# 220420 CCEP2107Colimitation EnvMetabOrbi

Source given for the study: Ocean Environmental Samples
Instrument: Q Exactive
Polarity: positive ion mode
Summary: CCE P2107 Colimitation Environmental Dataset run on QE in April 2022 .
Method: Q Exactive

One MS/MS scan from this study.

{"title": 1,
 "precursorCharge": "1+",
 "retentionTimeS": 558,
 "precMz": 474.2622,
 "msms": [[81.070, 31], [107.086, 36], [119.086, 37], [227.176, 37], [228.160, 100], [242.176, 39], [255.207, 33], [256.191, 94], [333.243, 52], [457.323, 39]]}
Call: Fragments are those of a lysophosphatidylethanolamine. Mass fits LPE 18:4, C23H40NO7P, as [M+H]+.
Peaks:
  81.070: C6H9+
  107.086: C8H11+
  119.086: C9H11+
  228.160: C12H22NO3+
  242.176: C13H24NO3+
  256.191: C14H26NO3+
  333.243: C21H33O3+
